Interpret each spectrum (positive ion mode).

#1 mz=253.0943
# ++++ 50-100%
253.0962 [C15H13N2O2+ precursor]
# ++ 5-20%
167.0720 [C12H9N+•] / 168.0789 / 194.0834 [C13H10N2+•] / 207.0912 [C14H11N2+ (loss of CH2O2)] / 208.0980 / 209.1061 [C14H13N2+ (loss of CO2)] / 238.0724 [C14H10N2O2+•]
# + 0-5%
106.0650 [C7H8N+] / 166.0649 [C12H8N+ (loss of C3H5NO2)] / 192.0758 / 193.0788 / 207.1110 / 210.1086
Annotation: Ion C15H13N2O2+, likely [M+H]+ of C15H12N2O2; structure open. Class: Benzimidazoles. Confidence 0.96. tR 7.8 min.
Structure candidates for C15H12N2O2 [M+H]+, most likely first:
  2-methyl-1-phenylbenzimidazole-5-carboxylic acid, Cc1nc2cc(C(=O)O)ccc2n1-c1ccccc1, p=0.46
  4-(2-methylbenzimidazol-1-yl)benzoic acid, Cc1nc2ccccc2n1-c1ccc(C(=O)O)cc1, p=0.09
  none of these, p=0.45

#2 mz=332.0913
# ++++ 50-100%
215.0362 [C12H8ClN2+] / 332.0938 [C20H15ClN3+ precursor]
# +++ 20-50%
180.0671 [C12H8N2+•]
# ++ 5-20%
130.0647 [C9H8N+] / 179.0594 [C12H7N2+] / 188.0251 [C11H7ClN+] / 216.0416 / 217.0335
# + 0-5%
203.0355 / 296.1162 / 297.1255
Annotation: Ion C20H15ClN3+, likely [M+H]+ of C20H14ClN3; structure open. Confidence 0.95. tR 7.8 min.
Structure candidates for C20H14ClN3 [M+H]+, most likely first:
  Clc1ccc2c(c1)[nH]c1c(Cc3c[nH]c4ccccc34)nccc12 (in silico), p=0.09
  Clc1ccc2[nH]c3c(Cc4c[nH]c5ccccc45)nccc3c2c1 (in silico), p=0.09
  5-chloro-3-[4-(1H-indol-3-yl)-1H-pyrrol-3-yl]-1H-indole, Clc1ccc2[nH]cc(-c3c[nH]cc3-c3c[nH]c4ccccc34)c2c1, p=0.03
  none of these, p=0.79

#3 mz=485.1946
# ++++ 50-100%
485.1994 [C21H34NaO11+ precursor]
# ++ 5-20%
195.0627 [C8H12NaO4+] / 209.0791 [C9H14NaO4+] / 213.0733 [C8H14NaO5+] / 281.1011 [C14H17O6+] / 295.1155 [C13H20NaO6+] / 313.1251 [C13H22NaO7+]
# + 0-5%
117.0911 [C6H13O2+] / 227.0904 [C11H15O5+] / 381.1522 [C17H26NaO8+]
Annotation: Ion C21H34NaO11+, likely [M+Na]+ of C21H34O11; structure open. Confidence 0.97. tR 8.1 min.
Structure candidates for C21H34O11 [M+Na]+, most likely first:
  COC(=O)CC(C)OC(=O)CC(C)OC(=O)CC(C)OC(=O)CC(C)OC(=O)CC(C)O (in silico), p=0.20
  none of these, p=0.80

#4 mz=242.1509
# ++++ 50-100%
159.0674 [C10H9NO+•] / 242.1532 [C16H20NO+ precursor]
# ++ 5-20%
160.0717 / 172.0752 [C11H10NO+ (loss of C5H10)] / 184.0751 [C12H10NO+ (loss of C4H10)] / 185.0815 / 198.0908 [C13H12NO+ (loss of C3H8)]
# + 0-5%
130.0649 [C9H8N+] / 158.0599 [C10H8NO+ (loss of C6H12)] / 168.0802 / 173.0809 / 186.0903 [C12H12NO+ (loss of C4H8)] / 199.0971 / 200.1043
Annotation: Composition C16H20NO+; not identified further. Confidence 1.00. tR 8.2 min.

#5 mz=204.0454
# ++++ 50-100%
120.0440 [C7H6NO+ (loss of C4H4S)]
# +++ 20-50%
92.0497 [C6H6N+]
# ++ 5-20%
121.0470 / 204.0470 [C11H10NOS+ precursor]
# + 0-5%
110.9895 [C5H3OS+ (loss of C6H7N)]
Annotation: Composition C11H10NOS+; not identified further. Confidence 1.00. tR 8.2 min.

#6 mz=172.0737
# ++++ 50-100%
172.0751 [C11H10NO+ precursor]
# ++ 5-20%
89.0384 [C7H5+ (loss of C4H5NO)] / 115.0534 [C9H7+ (loss of C2H3NO)] / 116.0490 [C8H6N+ (loss of C3H4O)] / 144.0443 [C9H6NO+ (loss of C2H4)] / 144.0803 [C10H10N+ (loss of CO)] / 162.0544 / 170.0595
Annotation: Composition C11H10NO+; not identified further. Confidence 0.99. tR 8.4 min.

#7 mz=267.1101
# ++++ 50-100%
267.1119 [C16H15N2O2+ precursor]
# +++ 20-50%
195.0912 [C13H11N2+ (loss of C3H4O2)] / 239.0811 [C14H11N2O2+ (loss of C2H4)]
# ++ 5-20%
92.0493 [C6H6N+] / 167.0721 [C12H9N+•] / 168.0802 [C12H10N+ (loss of C4H5NO2)] / 196.0758 [C13H10NO+ (loss of C3H5NO)] / 221.0695 / 223.0863 [C14H11N2O+ (loss of C2H4O)] / 241.0965 [C14H13N2O2+ (loss of C2H2)] / 251.0806 [C15H11N2O2+ (loss of CH4)] / 252.0877
# + 0-5%
191.1176 / 195.0550 [C12H7N2O+ (loss of C4H8O)]
Annotation: Ion C16H15N2O2+, likely [M+H]+ of C16H14N2O2; structure open. Confidence 0.83. tR 8.5 min.

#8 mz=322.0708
# ++++ 50-100%
143.0599 [C9H7N2+]
# +++ 20-50%
161.0706 [C9H9N2O+] / 322.0735 [C18H13ClN3O+ precursor]
# ++ 5-20%
144.0630 / 162.0734 / 171.0550 [C10H7N2O+] / 178.0049 [C9H5ClNO+] / 182.0810
# + 0-5%
136.0747 / 189.0652
Annotation: Ion C18H13ClN3O+, likely [M+H]+ of C18H12ClN3O; structure open. Confidence 0.94. tR 8.9 min.

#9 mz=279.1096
# ++++ 50-100%
158.0598 [C10H8NO+] / 176.0702 [C10H10NO2+] / 279.1122 [C17H15N2O2+ precursor]
# +++ 20-50%
143.0361 [C9H5NO+•]
# ++ 5-20%
130.0289 / 159.0625 / 177.0730 / 251.0632
# + 0-5%
130.0642 [C9H8N+] / 144.0404 / 161.9999 / 186.0536 / 247.0855 / 277.1768
Annotation: Ion C17H15N2O2+, likely [M+H]+ of C17H14N2O2; structure open. Confidence 0.94. tR 9.0 min.

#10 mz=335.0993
# ++++ 50-100%
162.0546 [C9H8NO2+]
# +++ 20-50%
335.1023 [C19H15N2O4+ precursor]
# ++ 5-20%
163.0582 / 174.0550 [C10H8NO2+]
# + 0-5%
144.0441
Annotation: Ion C19H15N2O4+, likely [M+H]+ of C19H14N2O4; structure open. Confidence 0.98. tR 9.2 min.
Structure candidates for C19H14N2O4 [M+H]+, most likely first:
  O=c1[nH]c2ccccc2c(O)c1Cc1c(O)c2ccccc2[nH]c1=O, p=0.37
  none of these, p=0.63

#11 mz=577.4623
# ++++ 50-100%
253.2155 [C16H29O2+]
# +++ 20-50%
235.2048 [C16H27O+] / 271.2265 [C16H31O3+]
# ++ 5-20%
83.0861 [C6H11+] / 95.0857 [C7H11+] / 97.1013 [C7H13+] / 109.1009 [C8H13+] / 111.1171 [C8H15+] / 113.0960 [C7H13O+] / 127.1116 [C8H15O+] / 217.1945 [C16H25+] / 254.2198 / 272.2299 / 289.2366 [C16H33O4+]
Annotation: Composition C32H65O8+; not identified further. Confidence 1.00. tR 9.2 min.

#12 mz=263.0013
# ++++ 50-100%
178.0054 [C9H5ClNO+ (loss of C3H3NS)]
# +++ 20-50%
180.0026 / 263.0038 [C12H8ClN2OS+ precursor]
# ++ 5-20%
86.0063 [C3H4NS+] / 111.9849 [C4H2NOS+] / 150.0110 [C8H5ClN+] / 179.0096
Annotation: Ion C12H8ClN2OS+, likely [M+H]+ of C12H7ClN2OS; structure open. Confidence 0.99. tR 9.7 min.

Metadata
Species: Burkholderia
Acquired on: impact
This injection: extract: ethyl acetate; time: 48 h; medium: LB
Project: Burkholderia trimethoprim LB
Tags: Burkholderia, Trimethoprim
Repository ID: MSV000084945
